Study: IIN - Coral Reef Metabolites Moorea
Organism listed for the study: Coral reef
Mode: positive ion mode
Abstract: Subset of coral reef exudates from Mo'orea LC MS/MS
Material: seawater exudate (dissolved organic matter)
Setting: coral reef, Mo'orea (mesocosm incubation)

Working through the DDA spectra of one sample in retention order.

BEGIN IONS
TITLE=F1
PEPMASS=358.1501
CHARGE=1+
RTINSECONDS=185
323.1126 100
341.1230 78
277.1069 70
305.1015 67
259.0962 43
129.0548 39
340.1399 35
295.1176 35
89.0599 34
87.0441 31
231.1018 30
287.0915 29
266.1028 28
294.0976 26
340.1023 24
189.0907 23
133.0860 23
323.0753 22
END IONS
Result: Composition C16H24NO8+; not identified further.
Annotated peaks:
m/z 87.0441 C4H7O2+
m/z 89.0599 C4H9O2+
m/z 129.0548 C6H9O3+
m/z 133.0860 C6H13O3+
m/z 189.0907 C12H13O2+
m/z 231.1018 C14H15O3+
m/z 259.0962 C15H15O4+ (CH9NO4 lost)
m/z 266.1028 C13H16NO5+ (C3H8O3 lost)
m/z 277.1069 C15H17O5+ (CH7NO3 lost)
m/z 287.0915 C16H15O5+ (H9NO3 lost)
m/z 294.0976 C14H16NO6+ (C2H8O2 lost)
m/z 295.1176 C15H19O6+ (CH5NO2 lost)
m/z 305.1015 C16H17O6+ (2 H2O + NH3 lost)
m/z 323.1126 C16H19O7+ (H2O + NH3 lost)
m/z 340.1399 C16H22NO7+ (H2O lost)
m/z 341.1230 C16H21O8+ (NH3 lost)

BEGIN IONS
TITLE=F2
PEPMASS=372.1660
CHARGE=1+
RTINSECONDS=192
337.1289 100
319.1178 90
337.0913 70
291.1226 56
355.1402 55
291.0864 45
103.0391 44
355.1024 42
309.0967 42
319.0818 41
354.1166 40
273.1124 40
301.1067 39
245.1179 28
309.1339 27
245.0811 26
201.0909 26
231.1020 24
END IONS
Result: Ion C17H26NO8+, likely [M+NH4]+ of C17H22O8; structure open.
Annotated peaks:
m/z 103.0391 C4H7O3+
m/z 201.0909 C13H13O2+
m/z 231.1020 C14H15O3+
m/z 245.0811 C14H13O4+
m/z 245.1179 C15H17O3+
m/z 273.1124 C16H17O4+ (CH9NO4 lost)
m/z 291.0864 C15H15O6+ (C2H11NO2 lost)
m/z 291.1226 C16H19O5+ (CH7NO3 lost)
m/z 301.1067 C17H17O5+ (H9NO3 lost)
m/z 309.0967 C15H17O7+ (C2H9NO lost)
m/z 309.1339 C16H21O6+ (CH5NO2 lost)
m/z 319.1178 C17H19O6+ (2 H2O + NH3 lost)
m/z 337.1289 C17H21O7+ (H2O + NH3 lost)
m/z 355.1402 C17H23O8+ (NH3 lost)

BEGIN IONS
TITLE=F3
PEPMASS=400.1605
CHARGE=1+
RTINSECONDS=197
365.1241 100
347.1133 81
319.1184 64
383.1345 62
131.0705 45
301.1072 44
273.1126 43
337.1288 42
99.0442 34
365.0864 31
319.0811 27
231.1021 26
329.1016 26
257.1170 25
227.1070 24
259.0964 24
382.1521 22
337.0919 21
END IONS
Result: Ion C18H26NO9+, likely [M+NH4]+ of C18H22O9; structure open.
Annotated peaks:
m/z 99.0442 C5H7O2+
m/z 131.0705 C6H11O3+
m/z 227.1070 C15H15O2+
m/z 231.1021 C14H15O3+
m/z 257.1170 C16H17O3+
m/z 259.0964 C15H15O4+
m/z 273.1126 C16H17O4+
m/z 301.1072 C17H17O5+ (CH9NO4 lost)
m/z 319.0811 C16H15O7+ (C2H11NO2 lost)
m/z 319.1184 C17H19O6+ (CH7NO3 lost)
m/z 329.1016 C18H17O6+ (H9NO3 lost)
m/z 337.0919 C16H17O8+ (C2H9NO lost)
m/z 337.1288 C17H21O7+ (CH5NO2 lost)
m/z 347.1133 C18H19O7+ (2 H2O + NH3 lost)
m/z 365.1241 C18H21O8+ (H2O + NH3 lost)
m/z 383.1345 C18H23O9+ (NH3 lost)

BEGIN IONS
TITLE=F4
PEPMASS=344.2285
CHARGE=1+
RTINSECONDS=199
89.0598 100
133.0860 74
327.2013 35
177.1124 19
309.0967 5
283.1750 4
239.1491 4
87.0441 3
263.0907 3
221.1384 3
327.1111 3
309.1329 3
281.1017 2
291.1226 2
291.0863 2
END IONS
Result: C14H30O8, seen as [M+NH4]+; assigned to heptaethylene glycol, OCCOCCOCCOCCOCCOCCOCCO.
Annotated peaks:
m/z 89.0598 C4H9O2+ (piece *CCOCCO)
m/z 133.0860 C6H13O3+ (piece *CCOCCOCCO)
m/z 177.1124 C8H17O4+ (piece *CCOCCOCCOCCO)
m/z 327.2013 C14H31O8+ (NH3 lost)
Ranked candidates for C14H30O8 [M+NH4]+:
heptaethylene glycol, OCCOCCOCCOCCOCCOCCOCCO: 0.95
something else: 0.05

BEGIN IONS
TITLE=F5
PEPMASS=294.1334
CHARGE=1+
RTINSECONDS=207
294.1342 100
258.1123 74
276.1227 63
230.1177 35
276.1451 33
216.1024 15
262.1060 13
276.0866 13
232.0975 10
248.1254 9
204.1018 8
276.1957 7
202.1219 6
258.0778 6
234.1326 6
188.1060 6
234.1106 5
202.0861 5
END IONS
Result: Composition C15H20NO5+; not identified further.
Annotated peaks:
m/z 202.0861 C12H12NO2+ (C3H8O3 lost)
m/z 202.1219 C13H16NO+ (C2H4O4 lost)
m/z 204.1018 C12H14NO2+ (C3H6O3 lost)
m/z 216.1024 C13H14NO2+ (C2H6O3 lost)
m/z 230.1177 C14H16NO2+ (CH2O2 + H2O lost)
m/z 232.0975 C13H14NO3+ (C2H6O2 lost)
m/z 258.1123 C15H16NO3+ (2 H2O lost)
m/z 276.1227 C15H18NO4+ (H2O lost)
m/z 294.1342 C15H20NO5+ precursor
